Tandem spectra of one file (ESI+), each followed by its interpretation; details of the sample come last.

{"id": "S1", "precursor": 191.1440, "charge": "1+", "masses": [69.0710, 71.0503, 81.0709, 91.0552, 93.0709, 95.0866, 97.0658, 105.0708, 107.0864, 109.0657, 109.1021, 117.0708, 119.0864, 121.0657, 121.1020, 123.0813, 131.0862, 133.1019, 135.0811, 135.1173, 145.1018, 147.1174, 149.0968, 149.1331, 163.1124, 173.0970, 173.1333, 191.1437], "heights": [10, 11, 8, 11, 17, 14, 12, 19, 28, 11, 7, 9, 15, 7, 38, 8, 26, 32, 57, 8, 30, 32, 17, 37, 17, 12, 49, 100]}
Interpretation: The ion is C13H19O+. Elutes at 8.2 min.
Peak formulas, by exact mass: 191.1437 = C13H19O+ (precursor); 173.1333 = C13H17+ loss of H2O; 163.1124 = C11H15O+ loss of C2H4; 149.1331 = C11H17+ loss of C2H2O; 149.0968 = C10H13O+ loss of C3H6; 147.1174 = C11H15+ loss of C2H4O; 145.1018 = C11H13+ loss of C2H6O; 135.1173 = C10H15+ loss of C3H4O; 131.0862 = C10H11+ loss of C3H8O; 121.0657 = C8H9O+ loss of C5H10; 119.0864 = C9H11+ loss of C4H8O; 117.0708 = C9H9+ loss of C4H10O; 109.1021 = C8H13+ loss of C5H6O; 109.0657 = C7H9O+ loss of C6H10; 107.0864 = C8H11+ loss of C5H8O; 105.0708 = C8H9+ loss of C5H10O; 97.0658 = C6H9O+ loss of C7H10; 95.0866 = C7H11+ loss of C6H8O; 93.0709 = C7H9+ loss of C6H10O; 91.0552 = C7H7+ loss of C6H12O; 81.0709 = C6H9+ loss of C7H10O; 71.0503 = C4H7O+ loss of C9H12; 69.0710 = C5H9+ loss of C8H10O

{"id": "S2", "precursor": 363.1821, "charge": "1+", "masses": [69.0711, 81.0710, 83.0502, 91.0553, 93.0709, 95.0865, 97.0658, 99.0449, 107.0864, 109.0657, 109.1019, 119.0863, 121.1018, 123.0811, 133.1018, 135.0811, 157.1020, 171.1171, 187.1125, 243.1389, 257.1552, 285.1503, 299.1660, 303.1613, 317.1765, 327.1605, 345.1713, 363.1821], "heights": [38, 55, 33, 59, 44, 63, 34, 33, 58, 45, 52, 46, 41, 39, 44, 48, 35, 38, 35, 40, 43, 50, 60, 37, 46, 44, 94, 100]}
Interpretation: Ion C20H27O6+, likely [M+H]+ of C20H26O6; structure open. Elutes at 8.2 min.
Peak formulas, by exact mass: 363.1821 = C20H27O6+ (precursor); 345.1713 = C20H25O5+ loss of H2O; 327.1605 = C20H23O4+ loss of 2 H2O; 317.1765 = C19H25O4+ loss of CH2O2; 303.1613 = C18H23O4+ loss of C2H4O2; 299.1660 = C19H23O3+ loss of CH2O2 + H2O; 285.1503 = C18H21O3+ loss of C2H6O3; 257.1552 = C17H21O2+ loss of C3H6O4; 243.1389 = C16H19O2+ loss of C4H8O4; 187.1125 = C13H15O+ loss of C7H12O5; 171.1171 = C13H15+ loss of C7H12O6; 157.1020 = C12H13+; 119.0863 = C9H11+; 109.1019 = C8H13+; 109.0657 = C7H9O+; 107.0864 = C8H11+; 99.0449 = C5H7O2+; 97.0658 = C6H9O+; 95.0865 = C7H11+; 93.0709 = C7H9+; 91.0553 = C7H7+; 83.0502 = C5H7O+; 81.0710 = C6H9+; 69.0711 = C5H9+

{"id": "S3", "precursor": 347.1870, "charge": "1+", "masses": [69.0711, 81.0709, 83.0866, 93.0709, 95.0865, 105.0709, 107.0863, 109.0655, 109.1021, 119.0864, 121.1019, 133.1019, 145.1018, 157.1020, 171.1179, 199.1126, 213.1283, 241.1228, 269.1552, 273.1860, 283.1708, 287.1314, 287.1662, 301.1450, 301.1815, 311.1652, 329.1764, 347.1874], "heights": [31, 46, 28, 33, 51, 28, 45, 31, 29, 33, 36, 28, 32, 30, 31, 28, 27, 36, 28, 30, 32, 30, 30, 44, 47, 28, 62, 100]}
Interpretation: The ion is C20H27O5+. Elutes at 8.0 min.
Peak formulas, by exact mass: 347.1874 = C20H27O5+ (precursor); 329.1764 = C20H25O4+ loss of H2O; 311.1652 = C20H23O3+ loss of 2 H2O; 301.1815 = C19H25O3+ loss of CH2O2; 301.1450 = C18H21O4+ loss of C2H6O; 287.1662 = C18H23O3+ loss of C2H4O2; 283.1708 = C19H23O2+ loss of CH2O2 + H2O; 273.1860 = C18H25O2+ loss of C2H2O3; 269.1552 = C18H21O2+ loss of C2H6O3; 241.1228 = C16H17O2+ loss of C4H10O3; 213.1283 = C15H17O+ loss of C5H10O4; 199.1126 = C14H15O+ loss of C6H12O4; 171.1179 = C13H15+ loss of C7H12O5; 157.1020 = C12H13+ loss of C8H14O5; 145.1018 = C11H13+; 119.0864 = C9H11+; 109.1021 = C8H13+; 109.0655 = C7H9O+; 107.0863 = C8H11+; 105.0709 = C8H9+; 95.0865 = C7H11+; 93.0709 = C7H9+; 83.0866 = C6H11+; 81.0709 = C6H9+; 69.0711 = C5H9+

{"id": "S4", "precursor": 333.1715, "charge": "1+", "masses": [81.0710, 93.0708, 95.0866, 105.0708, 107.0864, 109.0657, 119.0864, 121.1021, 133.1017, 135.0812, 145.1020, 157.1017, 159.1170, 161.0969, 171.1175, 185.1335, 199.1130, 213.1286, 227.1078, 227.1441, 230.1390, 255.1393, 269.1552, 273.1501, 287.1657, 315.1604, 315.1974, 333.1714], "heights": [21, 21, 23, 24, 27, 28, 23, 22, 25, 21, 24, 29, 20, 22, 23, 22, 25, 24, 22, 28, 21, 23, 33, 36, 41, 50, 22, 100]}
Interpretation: The ion is C19H25O5+. Elutes at 8.0 min.
Peak formulas, by exact mass: 333.1714 = C19H25O5+ (precursor); 315.1604 = C19H23O4+ loss of H2O; 287.1657 = C18H23O3+ loss of CH2O2; 273.1501 = C17H21O3+ loss of C2H4O2; 269.1552 = C18H21O2+ loss of CH2O2 + H2O; 255.1393 = C17H19O2+ loss of C2H6O3; 227.1441 = C16H19O+ loss of C3H6O4; 227.1078 = C15H15O2+ loss of C4H10O3; 213.1286 = C15H17O+ loss of C4H8O4; 199.1130 = C14H15O+ loss of C5H10O4; 185.1335 = C14H17+ loss of C5H8O5; 171.1175 = C13H15+ loss of C6H10O5; 161.0969 = C11H13O+ loss of C8H12O4; 159.1170 = C12H15+ loss of C7H10O5; 157.1017 = C12H13+ loss of C7H12O5; 145.1020 = C11H13+ loss of C8H12O5; 119.0864 = C9H11+; 109.0657 = C7H9O+; 107.0864 = C8H11+; 105.0708 = C8H9+; 95.0866 = C7H11+; 93.0708 = C7H9+; 81.0710 = C6H9+

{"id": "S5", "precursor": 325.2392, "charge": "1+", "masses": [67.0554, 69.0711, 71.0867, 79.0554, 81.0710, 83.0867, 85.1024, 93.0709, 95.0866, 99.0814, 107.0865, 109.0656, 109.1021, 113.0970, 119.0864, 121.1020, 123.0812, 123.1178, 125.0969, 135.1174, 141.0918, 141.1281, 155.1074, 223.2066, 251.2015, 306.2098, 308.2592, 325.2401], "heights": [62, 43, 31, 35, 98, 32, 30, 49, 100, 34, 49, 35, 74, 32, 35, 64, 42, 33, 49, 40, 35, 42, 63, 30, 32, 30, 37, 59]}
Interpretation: The ion is C19H33O4+. Elutes at 8.1 min.
Peak formulas, by exact mass: 325.2401 = C19H33O4+ (precursor); 251.2015 = C16H27O2+ loss of C3H6O2; 223.2066 = C15H27O+ loss of C4H6O3; 155.1074 = C9H15O2+ loss of C10H18O2; 141.1281 = C9H17O+ loss of C10H16O3; 141.0918 = C8H13O2+ loss of C11H20O2; 135.1174 = C10H15+ loss of C9H18O4; 125.0969 = C8H13O+; 123.1178 = C9H15+; 119.0864 = C9H11+; 113.0970 = C7H13O+; 109.1021 = C8H13+; 109.0656 = C7H9O+; 107.0865 = C8H11+; 99.0814 = C6H11O+; 95.0866 = C7H11+; 93.0709 = C7H9+; 85.1024 = C6H13+; 83.0867 = C6H11+; 81.0710 = C6H9+; 79.0554 = C6H7+; 71.0867 = C5H11+; 69.0711 = C5H9+; 67.0554 = C5H7+

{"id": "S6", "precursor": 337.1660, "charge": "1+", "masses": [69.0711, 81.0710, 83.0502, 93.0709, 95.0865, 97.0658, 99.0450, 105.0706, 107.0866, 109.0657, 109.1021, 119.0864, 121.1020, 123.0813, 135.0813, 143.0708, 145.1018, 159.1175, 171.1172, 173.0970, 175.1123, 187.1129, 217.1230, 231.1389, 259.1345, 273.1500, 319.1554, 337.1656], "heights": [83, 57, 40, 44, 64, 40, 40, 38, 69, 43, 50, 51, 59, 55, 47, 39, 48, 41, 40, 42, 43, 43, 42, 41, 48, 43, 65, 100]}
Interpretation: The ion is C18H25O6+. Elutes at 8.1 min.
Peak formulas, by exact mass: 337.1656 = C18H25O6+ (precursor); 319.1554 = C18H23O5+ loss of H2O; 273.1500 = C17H21O3+ loss of CH2O2 + H2O; 259.1345 = C16H19O3+ loss of C2H6O3; 231.1389 = C15H19O2+ loss of C3H6O4; 217.1230 = C14H17O2+ loss of C4H8O4; 187.1129 = C13H15O+ loss of C5H10O5; 175.1123 = C12H15O+ loss of C6H10O5; 173.0970 = C12H13O+ loss of C6H12O5; 171.1172 = C13H15+ loss of C5H10O6; 159.1175 = C12H15+ loss of C6H10O6; 145.1018 = C11H13+ loss of C7H12O6; 143.0708 = C7H11O3+ loss of C11H14O3; 119.0864 = C9H11+; 109.1021 = C8H13+; 109.0657 = C7H9O+; 107.0866 = C8H11+; 105.0706 = C8H9+; 99.0450 = C5H7O2+; 97.0658 = C6H9O+; 95.0865 = C7H11+; 93.0709 = C7H9+; 83.0502 = C5H7O+; 81.0710 = C6H9+; 69.0711 = C5H9+

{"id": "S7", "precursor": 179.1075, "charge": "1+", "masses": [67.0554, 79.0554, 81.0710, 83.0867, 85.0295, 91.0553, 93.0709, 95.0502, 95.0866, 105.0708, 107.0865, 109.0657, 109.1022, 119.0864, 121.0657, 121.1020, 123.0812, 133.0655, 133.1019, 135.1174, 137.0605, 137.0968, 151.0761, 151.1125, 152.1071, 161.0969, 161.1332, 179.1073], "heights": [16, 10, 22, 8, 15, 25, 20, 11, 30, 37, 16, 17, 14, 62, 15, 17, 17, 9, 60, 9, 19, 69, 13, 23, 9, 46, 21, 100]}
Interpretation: The ion is C11H15O2+. Elutes at 8.1 min.
Peak formulas, by exact mass: 179.1073 = C11H15O2+ (precursor); 161.0969 = C11H13O+ loss of H2O; 151.1125 = C10H15O+ loss of CO; 151.0761 = C9H11O2+ loss of C2H4; 137.0968 = C9H13O+ loss of C2H2O; 137.0605 = C8H9O2+ loss of C3H6; 135.1174 = C10H15+ loss of CO2; 133.0655 = C9H9O+ loss of C2H6O; 121.0657 = C8H9O+ loss of C3H6O; 119.0864 = C9H11+ loss of C2H4O2; 109.1022 = C8H13+ loss of C3H2O2; 109.0657 = C7H9O+ loss of C4H6O; 107.0865 = C8H11+ loss of C3H4O2; 105.0708 = C8H9+ loss of C3H6O2; 95.0866 = C7H11+ loss of C4H4O2; 95.0502 = C6H7O+ loss of C5H8O; 93.0709 = C7H9+ loss of C4H6O2; 91.0553 = C7H7+ loss of C4H8O2; 85.0295 = C4H5O2+ loss of C7H10; 83.0867 = C6H11+ loss of C5H4O2; 81.0710 = C6H9+ loss of C5H6O2; 79.0554 = C6H7+ loss of C5H8O2; 67.0554 = C5H7+ loss of C6H8O2

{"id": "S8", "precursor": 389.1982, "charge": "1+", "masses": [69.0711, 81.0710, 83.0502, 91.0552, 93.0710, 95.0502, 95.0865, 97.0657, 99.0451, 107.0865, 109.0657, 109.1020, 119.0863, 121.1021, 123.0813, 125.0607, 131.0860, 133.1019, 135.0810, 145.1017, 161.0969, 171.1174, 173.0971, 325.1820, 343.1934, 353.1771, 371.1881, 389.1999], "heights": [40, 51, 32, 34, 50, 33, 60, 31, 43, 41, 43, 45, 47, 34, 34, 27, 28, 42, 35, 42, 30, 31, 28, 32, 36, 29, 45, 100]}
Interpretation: The ion is C22H29O6+. Elutes at 8.1 min.
Peak formulas, by exact mass: 389.1999 = C22H29O6+ (precursor); 371.1881 = C22H27O5+ loss of H2O; 353.1771 = C22H25O4+ loss of 2 H2O; 343.1934 = C21H27O4+ loss of CH2O2; 325.1820 = C21H25O3+ loss of CH2O2 + H2O; 173.0971 = C12H13O+; 171.1174 = C13H15+; 161.0969 = C11H13O+; 145.1017 = C11H13+; 131.0860 = C10H11+; 125.0607 = C7H9O2+; 119.0863 = C9H11+; 109.1020 = C8H13+; 109.0657 = C7H9O+; 107.0865 = C8H11+; 99.0451 = C5H7O2+; 97.0657 = C6H9O+; 95.0865 = C7H11+; 95.0502 = C6H7O+; 93.0710 = C7H9+; 91.0552 = C7H7+; 83.0502 = C5H7O+; 81.0710 = C6H9+; 69.0711 = C5H9+

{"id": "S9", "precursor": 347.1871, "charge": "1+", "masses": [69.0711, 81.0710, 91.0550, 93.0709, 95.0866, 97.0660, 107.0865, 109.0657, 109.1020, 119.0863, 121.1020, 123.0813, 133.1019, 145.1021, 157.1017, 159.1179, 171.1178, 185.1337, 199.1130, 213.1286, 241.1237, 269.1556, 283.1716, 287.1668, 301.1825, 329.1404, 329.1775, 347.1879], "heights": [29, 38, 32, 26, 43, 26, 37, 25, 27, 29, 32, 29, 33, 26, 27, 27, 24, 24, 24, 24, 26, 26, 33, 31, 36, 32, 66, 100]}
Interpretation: The ion is C20H27O5+. Elutes at 8.2 min.
Peak formulas, by exact mass: 347.1879 = C20H27O5+ (precursor); 329.1775 = C20H25O4+ loss of H2O; 301.1825 = C19H25O3+ loss of CH2O2; 287.1668 = C18H23O3+ loss of C2H4O2; 283.1716 = C19H23O2+ loss of CH2O2 + H2O; 269.1556 = C18H21O2+ loss of C2H6O3; 241.1237 = C16H17O2+ loss of C4H10O3; 213.1286 = C15H17O+ loss of C5H10O4; 199.1130 = C14H15O+ loss of C6H12O4; 185.1337 = C14H17+ loss of C6H10O5; 171.1178 = C13H15+ loss of C7H12O5; 159.1179 = C12H15+ loss of C8H12O5; 157.1017 = C12H13+ loss of C8H14O5; 145.1021 = C11H13+; 119.0863 = C9H11+; 109.1020 = C8H13+; 109.0657 = C7H9O+; 107.0865 = C8H11+; 97.0660 = C6H9O+; 95.0866 = C7H11+; 93.0709 = C7H9+; 91.0550 = C7H7+; 81.0710 = C6H9+; 69.0711 = C5H9+

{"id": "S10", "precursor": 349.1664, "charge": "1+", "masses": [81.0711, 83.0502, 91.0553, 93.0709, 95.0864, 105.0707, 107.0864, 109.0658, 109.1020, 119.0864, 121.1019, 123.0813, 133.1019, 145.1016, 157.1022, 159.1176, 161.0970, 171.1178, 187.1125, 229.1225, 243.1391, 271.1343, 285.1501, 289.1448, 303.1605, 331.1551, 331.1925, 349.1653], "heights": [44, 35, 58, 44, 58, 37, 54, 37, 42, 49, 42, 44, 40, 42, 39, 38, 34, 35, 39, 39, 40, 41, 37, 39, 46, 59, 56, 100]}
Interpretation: Ion C19H25O6+, likely [M+H]+ of C19H24O6; structure open. Elutes at 8.2 min.
Ranked candidates for C19H24O6 [M+H]+: 0.06 Eurycomalactone, CC1=CC(=O)C(O)C2(C)C1CC(=O)C1(C)C3C(=O)OC(C3C)C(O)C12; 0.03 C=C(C)C1CC2OC(=O)C34OC5OCCC51C23C(O)C1OCC(C)C14; 0.03 CC(C)C1OC(=O)C=C2C3(C)CCC(O)C4(C)C(=O)OC(C34)C3OC213; 0.88 not listed
Peak formulas, by exact mass: 349.1653 = C19H25O6+ (precursor); 331.1551 = C19H23O5+ loss of H2O; 303.1605 = C18H23O4+ loss of CH2O2; 289.1448 = C17H21O4+ loss of C2H4O2; 285.1501 = C18H21O3+ loss of CH2O2 + H2O; 271.1343 = C17H19O3+ loss of C2H6O3; 243.1391 = C16H19O2+ loss of C3H6O4; 229.1225 = C15H17O2+ loss of C4H8O4; 187.1125 = C13H15O+ loss of C6H10O5; 171.1178 = C13H15+ loss of C6H10O6; 161.0970 = C11H13O+ loss of C8H12O5; 159.1176 = C12H15+ loss of C7H10O6; 157.1022 = C12H13+ loss of C7H12O6; 145.1016 = C11H13+; 119.0864 = C9H11+; 109.1020 = C8H13+; 109.0658 = C7H9O+; 107.0864 = C8H11+; 105.0707 = C8H9+; 95.0864 = C7H11+; 93.0709 = C7H9+; 91.0553 = C7H7+; 83.0502 = C5H7O+; 81.0711 = C6H9+

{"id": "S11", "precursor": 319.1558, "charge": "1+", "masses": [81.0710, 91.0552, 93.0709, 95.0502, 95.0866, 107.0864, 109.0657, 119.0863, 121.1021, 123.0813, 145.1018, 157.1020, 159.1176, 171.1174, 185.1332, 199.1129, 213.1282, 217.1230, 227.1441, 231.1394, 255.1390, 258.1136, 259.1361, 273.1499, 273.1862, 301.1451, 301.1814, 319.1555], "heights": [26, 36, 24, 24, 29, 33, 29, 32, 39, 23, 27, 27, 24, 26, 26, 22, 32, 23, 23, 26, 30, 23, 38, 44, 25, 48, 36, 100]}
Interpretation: The ion is C18H23O5+. Elutes at 8.1 min.
Peak formulas, by exact mass: 319.1555 = C18H23O5+ (precursor); 301.1451 = C18H21O4+ loss of H2O; 273.1499 = C17H21O3+ loss of CH2O2; 255.1390 = C17H19O2+ loss of CH2O2 + H2O; 231.1394 = C15H19O2+ loss of C3H4O3; 227.1441 = C16H19O+ loss of C2H4O4; 217.1230 = C14H17O2+ loss of C4H6O3; 213.1282 = C15H17O+ loss of C3H6O4; 199.1129 = C14H15O+ loss of C4H8O4; 185.1332 = C14H17+ loss of C4H6O5; 171.1174 = C13H15+ loss of C5H8O5; 159.1176 = C12H15+ loss of C6H8O5; 157.1020 = C12H13+ loss of C6H10O5; 145.1018 = C11H13+ loss of C7H10O5; 119.0863 = C9H11+; 109.0657 = C7H9O+; 107.0864 = C8H11+; 95.0866 = C7H11+; 95.0502 = C6H7O+; 93.0709 = C7H9+; 91.0552 = C7H7+; 81.0710 = C6H9+

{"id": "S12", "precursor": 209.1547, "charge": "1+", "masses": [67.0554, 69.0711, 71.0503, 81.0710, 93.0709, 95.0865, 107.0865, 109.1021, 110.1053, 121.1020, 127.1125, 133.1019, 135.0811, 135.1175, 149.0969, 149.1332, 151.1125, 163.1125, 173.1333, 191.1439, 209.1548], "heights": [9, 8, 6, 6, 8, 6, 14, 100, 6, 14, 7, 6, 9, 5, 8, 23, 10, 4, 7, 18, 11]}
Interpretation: The ion is C13H21O2+. Elutes at 8.2 min.
Peak formulas, by exact mass: 209.1548 = C13H21O2+ (precursor); 191.1439 = C13H19O+ loss of H2O; 173.1333 = C13H17+ loss of 2 H2O; 163.1125 = C11H15O+ loss of C2H6O; 151.1125 = C10H15O+ loss of C3H6O; 149.1332 = C11H17+ loss of C2H4O2; 149.0969 = C10H13O+ loss of C3H8O; 135.1175 = C10H15+ loss of C3H6O2; 127.1125 = C8H15O+ loss of C5H6O; 109.1021 = C8H13+ loss of C5H8O2; 107.0865 = C8H11+ loss of C5H10O2; 95.0865 = C7H11+ loss of C6H10O2; 93.0709 = C7H9+ loss of C6H12O2; 81.0710 = C6H9+ loss of C7H12O2; 71.0503 = C4H7O+ loss of C9H14O; 69.0711 = C5H9+ loss of C8H12O2; 67.0554 = C5H7+ loss of C8H14O2

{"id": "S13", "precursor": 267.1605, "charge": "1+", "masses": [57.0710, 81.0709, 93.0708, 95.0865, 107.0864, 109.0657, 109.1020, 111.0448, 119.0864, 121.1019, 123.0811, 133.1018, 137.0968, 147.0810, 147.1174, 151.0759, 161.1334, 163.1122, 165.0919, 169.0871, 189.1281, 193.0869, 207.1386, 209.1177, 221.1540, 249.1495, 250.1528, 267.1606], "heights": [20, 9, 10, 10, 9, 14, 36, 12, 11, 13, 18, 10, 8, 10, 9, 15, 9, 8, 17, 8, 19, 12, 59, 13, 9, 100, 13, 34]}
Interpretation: Ion C15H23O4+, likely [M+H]+ of C15H22O4; structure open. Elutes at 8.0 min.
Peak formulas, by exact mass: 267.1606 = C15H23O4+ (precursor); 249.1495 = C15H21O3+ loss of H2O; 221.1540 = C14H21O2+ loss of CH2O2; 209.1177 = C12H17O3+ loss of C3H6O; 207.1386 = C13H19O2+ loss of C2H4O2; 193.0869 = C11H13O3+ loss of C4H10O; 189.1281 = C13H17O+ loss of C2H6O3; 169.0871 = C9H13O3+ loss of C6H10O; 165.0919 = C10H13O2+ loss of C5H10O2; 163.1122 = C11H15O+ loss of C4H8O3; 161.1334 = C12H17+ loss of C3H6O4; 151.0759 = C9H11O2+ loss of C6H12O2; 147.1174 = C11H15+ loss of C4H8O4; 147.0810 = C10H11O+ loss of C5H12O3; 137.0968 = C9H13O+ loss of C6H10O3; 119.0864 = C9H11+ loss of C6H12O4; 111.0448 = C6H7O2+ loss of C9H16O2; 109.1020 = C8H13+ loss of C7H10O4; 109.0657 = C7H9O+ loss of C8H14O3; 107.0864 = C8H11+ loss of C7H12O4; 95.0865 = C7H11+ loss of C8H12O4; 93.0708 = C7H9+ loss of C8H14O4; 81.0709 = C6H9+ loss of C9H14O4; 57.0710 = C4H9+

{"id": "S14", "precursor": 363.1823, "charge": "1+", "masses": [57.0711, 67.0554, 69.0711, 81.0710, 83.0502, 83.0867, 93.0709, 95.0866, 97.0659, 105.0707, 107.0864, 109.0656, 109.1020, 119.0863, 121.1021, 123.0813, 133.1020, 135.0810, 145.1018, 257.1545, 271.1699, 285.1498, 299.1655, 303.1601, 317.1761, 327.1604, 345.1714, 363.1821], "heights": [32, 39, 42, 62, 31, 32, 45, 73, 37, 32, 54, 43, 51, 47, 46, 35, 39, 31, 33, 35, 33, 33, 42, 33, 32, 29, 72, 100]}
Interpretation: Ion C20H27O6+, likely [M+H]+ of C20H26O6; structure open. Elutes at 8.0 min.
Peak formulas, by exact mass: 363.1821 = C20H27O6+ (precursor); 345.1714 = C20H25O5+ loss of H2O; 327.1604 = C20H23O4+ loss of 2 H2O; 317.1761 = C19H25O4+ loss of CH2O2; 303.1601 = C18H23O4+ loss of C2H4O2; 299.1655 = C19H23O3+ loss of CH2O2 + H2O; 285.1498 = C18H21O3+ loss of C2H6O3; 271.1699 = C18H23O2+ loss of C2H4O4; 257.1545 = C17H21O2+ loss of C3H6O4; 145.1018 = C11H13+; 119.0863 = C9H11+; 109.1020 = C8H13+; 109.0656 = C7H9O+; 107.0864 = C8H11+; 105.0707 = C8H9+; 97.0659 = C6H9O+; 95.0866 = C7H11+; 93.0709 = C7H9+; 83.0867 = C6H11+; 83.0502 = C5H7O+; 81.0710 = C6H9+; 69.0711 = C5H9+; 67.0554 = C5H7+; 57.0711 = C4H9+

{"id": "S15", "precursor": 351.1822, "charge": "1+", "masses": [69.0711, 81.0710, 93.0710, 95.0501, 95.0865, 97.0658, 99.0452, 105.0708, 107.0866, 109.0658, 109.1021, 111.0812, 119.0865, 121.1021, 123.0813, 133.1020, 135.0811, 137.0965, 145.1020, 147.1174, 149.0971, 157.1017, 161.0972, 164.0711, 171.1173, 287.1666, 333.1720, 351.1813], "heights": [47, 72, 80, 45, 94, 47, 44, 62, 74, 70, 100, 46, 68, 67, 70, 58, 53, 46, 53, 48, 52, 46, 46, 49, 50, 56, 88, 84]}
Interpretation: Tentative composition C19H27O6+. Elutes at 8.1 min.
Peak formulas, by exact mass: 351.1813 = C19H27O6+ (precursor); 333.1720 = C19H25O5+ loss of H2O; 287.1666 = C18H23O3+ loss of CH2O2 + H2O; 171.1173 = C13H15+ loss of C6H12O6; 161.0972 = C11H13O+ loss of C8H14O5; 157.1017 = C12H13+ loss of C7H14O6; 149.0971 = C10H13O+; 147.1174 = C11H15+; 145.1020 = C11H13+; 137.0965 = C9H13O+; 119.0865 = C9H11+; 111.0812 = C7H11O+; 109.1021 = C8H13+; 109.0658 = C7H9O+; 107.0866 = C8H11+; 105.0708 = C8H9+; 99.0452 = C5H7O2+; 97.0658 = C6H9O+; 95.0865 = C7H11+; 95.0501 = C6H7O+; 93.0710 = C7H9+; 81.0710 = C6H9+; 69.0711 = C5H9+

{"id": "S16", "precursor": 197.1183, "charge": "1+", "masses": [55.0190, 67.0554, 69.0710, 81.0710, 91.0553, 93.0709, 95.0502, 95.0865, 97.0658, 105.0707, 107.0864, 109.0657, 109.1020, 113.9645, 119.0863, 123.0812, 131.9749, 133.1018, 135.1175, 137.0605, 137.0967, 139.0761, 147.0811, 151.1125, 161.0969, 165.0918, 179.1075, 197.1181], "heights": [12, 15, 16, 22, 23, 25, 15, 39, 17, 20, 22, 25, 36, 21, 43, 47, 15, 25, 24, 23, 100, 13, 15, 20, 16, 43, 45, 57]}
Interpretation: The ion is C11H17O3+. Elutes at 8.1 min.
Peak formulas, by exact mass: 197.1181 = C11H17O3+ (precursor); 179.1075 = C11H15O2+ loss of H2O; 165.0918 = C10H13O2+ loss of CH4O; 161.0969 = C11H13O+ loss of 2 H2O; 151.1125 = C10H15O+ loss of CH2O2; 147.0811 = C10H11O+ loss of CH6O2; 139.0761 = C8H11O2+ loss of C3H6O; 137.0967 = C9H13O+ loss of C2H4O2; 137.0605 = C8H9O2+ loss of C3H8O; 135.1175 = C10H15+ loss of CH2O3; 119.0863 = C9H11+ loss of C2H6O3; 109.1020 = C8H13+ loss of C3H4O3; 109.0657 = C7H9O+ loss of C4H8O2; 107.0864 = C8H11+ loss of C3H6O3; 105.0707 = C8H9+ loss of C3H8O3; 97.0658 = C6H9O+ loss of C5H8O2; 95.0865 = C7H11+ loss of C4H6O3; 95.0502 = C6H7O+ loss of C5H10O2; 93.0709 = C7H9+ loss of C4H8O3; 91.0553 = C7H7+ loss of C4H10O3; 81.0710 = C6H9+ loss of C5H8O3; 69.0710 = C5H9+ loss of C6H8O3; 67.0554 = C5H7+ loss of C6H10O3; 55.0190 = C3H3O+ loss of C8H14O2

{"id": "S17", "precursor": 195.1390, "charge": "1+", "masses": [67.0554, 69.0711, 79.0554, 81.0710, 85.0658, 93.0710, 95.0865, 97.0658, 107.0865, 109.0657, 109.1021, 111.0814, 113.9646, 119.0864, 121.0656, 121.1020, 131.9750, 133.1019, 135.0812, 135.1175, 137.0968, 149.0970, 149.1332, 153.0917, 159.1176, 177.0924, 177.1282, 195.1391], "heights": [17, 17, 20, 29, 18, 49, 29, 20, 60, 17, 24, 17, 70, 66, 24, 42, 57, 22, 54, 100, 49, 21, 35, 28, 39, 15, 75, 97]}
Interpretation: Ion C12H19O2+, likely [M+H]+ of C12H18O2; structure open. Elutes at 8.2 min.
Peak formulas, by exact mass: 195.1391 = C12H19O2+ (precursor); 177.1282 = C12H17O+ loss of H2O; 159.1176 = C12H15+ loss of 2 H2O; 153.0917 = C9H13O2+ loss of C3H6; 149.1332 = C11H17+ loss of CH2O2; 149.0970 = C10H13O+ loss of C2H6O; 137.0968 = C9H13O+ loss of C3H6O; 135.1175 = C10H15+ loss of C2H4O2; 121.0656 = C8H9O+ loss of C4H10O; 119.0864 = C9H11+ loss of C3H8O2; 111.0814 = C7H11O+ loss of C5H8O; 109.1021 = C8H13+ loss of C4H6O2; 109.0657 = C7H9O+ loss of C5H10O; 107.0865 = C8H11+ loss of C4H8O2; 97.0658 = C6H9O+ loss of C6H10O; 95.0865 = C7H11+ loss of C5H8O2; 93.0710 = C7H9+ loss of C5H10O2; 85.0658 = C5H9O+ loss of C7H10O; 81.0710 = C6H9+ loss of C6H10O2; 79.0554 = C6H7+ loss of C6H12O2; 69.0711 = C5H9+ loss of C7H10O2; 67.0554 = C5H7+ loss of C7H12O2

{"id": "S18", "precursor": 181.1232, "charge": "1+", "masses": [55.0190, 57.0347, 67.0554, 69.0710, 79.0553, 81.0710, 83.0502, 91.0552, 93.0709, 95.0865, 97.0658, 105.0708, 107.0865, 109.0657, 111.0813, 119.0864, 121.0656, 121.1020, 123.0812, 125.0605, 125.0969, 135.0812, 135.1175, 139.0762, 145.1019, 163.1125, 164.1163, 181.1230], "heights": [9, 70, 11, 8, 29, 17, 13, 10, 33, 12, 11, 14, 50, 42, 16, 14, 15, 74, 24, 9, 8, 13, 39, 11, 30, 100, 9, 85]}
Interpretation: The ion is C11H17O2+. Elutes at 8.1 min.
Peak formulas, by exact mass: 181.1230 = C11H17O2+ (precursor); 163.1125 = C11H15O+ loss of H2O; 145.1019 = C11H13+ loss of 2 H2O; 139.0762 = C8H11O2+ loss of C3H6; 135.1175 = C10H15+ loss of CH2O2; 125.0969 = C8H13O+ loss of C3H4O; 125.0605 = C7H9O2+ loss of C4H8; 121.0656 = C8H9O+ loss of C3H8O; 119.0864 = C9H11+ loss of C2H6O2; 111.0813 = C7H11O+ loss of C4H6O; 109.0657 = C7H9O+ loss of C4H8O; 107.0865 = C8H11+ loss of C3H6O2; 105.0708 = C8H9+ loss of C3H8O2; 97.0658 = C6H9O+ loss of C5H8O; 95.0865 = C7H11+ loss of C4H6O2; 93.0709 = C7H9+ loss of C4H8O2; 91.0552 = C7H7+ loss of C4H10O2; 83.0502 = C5H7O+ loss of C6H10O; 81.0710 = C6H9+ loss of C5H8O2; 79.0553 = C6H7+ loss of C5H10O2; 69.0710 = C5H9+ loss of C6H8O2; 67.0554 = C5H7+ loss of C6H10O2; 57.0347 = C3H5O+ loss of C8H12O; 55.0190 = C3H3O+ loss of C8H14O

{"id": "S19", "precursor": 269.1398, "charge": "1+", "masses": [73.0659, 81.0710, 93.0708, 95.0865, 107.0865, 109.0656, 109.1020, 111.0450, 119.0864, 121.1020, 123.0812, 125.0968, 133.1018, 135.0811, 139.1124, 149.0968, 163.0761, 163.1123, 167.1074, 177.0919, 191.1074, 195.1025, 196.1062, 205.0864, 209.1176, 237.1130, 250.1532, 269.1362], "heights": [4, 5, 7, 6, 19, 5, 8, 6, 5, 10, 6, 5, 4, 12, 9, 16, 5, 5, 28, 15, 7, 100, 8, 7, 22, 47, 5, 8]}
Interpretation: The ion is C14H21O5+. Elutes at 8.0 min.
Peak formulas, by exact mass: 237.1130 = C13H17O4+ loss of CH4O; 209.1176 = C12H17O3+ loss of C2H4O2; 205.0864 = C12H13O3+ loss of C2H8O2; 195.1025 = C11H15O3+ loss of C3H6O2; 191.1074 = C12H15O2+ loss of C2H6O3; 177.0919 = C11H13O2+ loss of C3H8O3; 167.1074 = C10H15O2+ loss of C4H6O3; 163.1123 = C11H15O+ loss of C3H6O4; 163.0761 = C10H11O2+ loss of C4H10O3; 149.0968 = C10H13O+ loss of C4H8O4; 139.1124 = C9H15O+ loss of C5H6O4; 125.0968 = C8H13O+ loss of C6H8O4; 119.0864 = C9H11+ loss of C5H10O5; 111.0450 = C6H7O2+ loss of C8H14O3; 109.1020 = C8H13+ loss of C6H8O5; 109.0656 = C7H9O+ loss of C7H12O4; 107.0865 = C8H11+ loss of C6H10O5; 95.0865 = C7H11+ loss of C7H10O5; 93.0708 = C7H9+ loss of C7H12O5; 81.0710 = C6H9+ loss of C8H12O5; 73.0659 = C4H9O+ loss of C10H12O4

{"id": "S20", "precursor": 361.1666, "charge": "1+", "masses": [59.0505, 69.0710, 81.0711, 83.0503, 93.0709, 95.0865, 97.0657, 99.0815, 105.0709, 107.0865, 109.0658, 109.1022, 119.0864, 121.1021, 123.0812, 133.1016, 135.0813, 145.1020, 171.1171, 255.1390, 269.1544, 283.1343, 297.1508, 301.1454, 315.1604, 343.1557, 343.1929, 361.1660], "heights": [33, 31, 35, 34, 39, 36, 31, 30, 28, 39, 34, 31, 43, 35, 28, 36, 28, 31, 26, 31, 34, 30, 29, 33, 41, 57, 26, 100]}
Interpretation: The ion is C20H25O6+. Elutes at 8.1 min.
Peak formulas, by exact mass: 361.1660 = C20H25O6+ (precursor); 343.1557 = C20H23O5+ loss of H2O; 315.1604 = C19H23O4+ loss of CH2O2; 301.1454 = C18H21O4+ loss of C2H4O2; 297.1508 = C19H21O3+ loss of CH2O2 + H2O; 283.1343 = C18H19O3+ loss of C2H6O3; 269.1544 = C18H21O2+ loss of C2H4O4; 255.1390 = C17H19O2+ loss of C3H6O4; 171.1171 = C13H15+ loss of C7H10O6; 145.1020 = C11H13+; 119.0864 = C9H11+; 109.1022 = C8H13+; 109.0658 = C7H9O+; 107.0865 = C8H11+; 105.0709 = C8H9+; 99.0815 = C6H11O+; 97.0657 = C6H9O+; 95.0865 = C7H11+; 93.0709 = C7H9+; 83.0503 = C5H7O+; 81.0711 = C6H9+; 69.0710 = C5H9+; 59.0505 = C3H7O+

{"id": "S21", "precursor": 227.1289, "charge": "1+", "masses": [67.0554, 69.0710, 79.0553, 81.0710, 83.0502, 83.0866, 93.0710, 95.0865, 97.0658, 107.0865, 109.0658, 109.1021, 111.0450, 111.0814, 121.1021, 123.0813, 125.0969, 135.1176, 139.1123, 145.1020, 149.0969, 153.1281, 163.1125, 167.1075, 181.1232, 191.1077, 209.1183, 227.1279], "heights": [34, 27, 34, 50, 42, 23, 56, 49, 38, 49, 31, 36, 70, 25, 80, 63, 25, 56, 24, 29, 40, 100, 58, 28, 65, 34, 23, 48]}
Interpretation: The ion is C12H19O4+. Elutes at 8.1 min.
Peak formulas, by exact mass: 227.1279 = C12H19O4+ (precursor); 209.1183 = C12H17O3+ loss of H2O; 191.1077 = C12H15O2+ loss of 2 H2O; 181.1232 = C11H17O2+ loss of CH2O2; 167.1075 = C10H15O2+ loss of C2H4O2; 163.1125 = C11H15O+ loss of CH2O2 + H2O; 153.1281 = C10H17O+ loss of C2H2O3; 149.0969 = C10H13O+ loss of C2H6O3; 145.1020 = C11H13+ loss of CH6O4; 139.1123 = C9H15O+ loss of C3H4O3; 135.1176 = C10H15+ loss of C2H4O4; 125.0969 = C8H13O+ loss of C4H6O3; 111.0814 = C7H11O+ loss of C5H8O3; 111.0450 = C6H7O2+ loss of C6H12O2; 109.1021 = C8H13+ loss of C4H6O4; 109.0658 = C7H9O+ loss of C5H10O3; 107.0865 = C8H11+ loss of C4H8O4; 97.0658 = C6H9O+ loss of C6H10O3; 95.0865 = C7H11+ loss of C5H8O4; 93.0710 = C7H9+ loss of C5H10O4; 83.0866 = C6H11+ loss of C6H8O4; 83.0502 = C5H7O+ loss of C7H12O3; 81.0710 = C6H9+ loss of C6H10O4; 79.0553 = C6H7+ loss of C6H12O4; 69.0710 = C5H9+ loss of C7H10O4; 67.0554 = C5H7+ loss of C7H12O4

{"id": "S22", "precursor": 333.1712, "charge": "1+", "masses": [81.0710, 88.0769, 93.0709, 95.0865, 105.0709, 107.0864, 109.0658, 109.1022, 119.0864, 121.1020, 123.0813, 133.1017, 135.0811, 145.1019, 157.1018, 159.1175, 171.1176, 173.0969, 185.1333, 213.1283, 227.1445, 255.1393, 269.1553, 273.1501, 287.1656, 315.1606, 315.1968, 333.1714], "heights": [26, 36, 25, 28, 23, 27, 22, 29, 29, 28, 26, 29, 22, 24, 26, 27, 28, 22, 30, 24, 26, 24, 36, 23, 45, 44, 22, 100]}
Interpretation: The ion is C19H25O5+. Elutes at 8.2 min.
Peak formulas, by exact mass: 333.1714 = C19H25O5+ (precursor); 315.1606 = C19H23O4+ loss of H2O; 287.1656 = C18H23O3+ loss of CH2O2; 273.1501 = C17H21O3+ loss of C2H4O2; 269.1553 = C18H21O2+ loss of CH2O2 + H2O; 255.1393 = C17H19O2+ loss of C2H6O3; 227.1445 = C16H19O+ loss of C3H6O4; 213.1283 = C15H17O+ loss of C4H8O4; 185.1333 = C14H17+ loss of C5H8O5; 173.0969 = C12H13O+ loss of C7H12O4; 171.1176 = C13H15+ loss of C6H10O5; 159.1175 = C12H15+ loss of C7H10O5; 157.1018 = C12H13+ loss of C7H12O5; 145.1019 = C11H13+ loss of C8H12O5; 119.0864 = C9H11+; 109.1022 = C8H13+; 109.0658 = C7H9O+; 107.0864 = C8H11+; 105.0709 = C8H9+; 95.0865 = C7H11+; 93.0709 = C7H9+; 81.0710 = C6H9+

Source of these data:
Source given for the study: environmental samples
Method: laboratory 12
Material: algae extract 45% in marine DOM
Extract: PPL solid-phase extraction
Dataset: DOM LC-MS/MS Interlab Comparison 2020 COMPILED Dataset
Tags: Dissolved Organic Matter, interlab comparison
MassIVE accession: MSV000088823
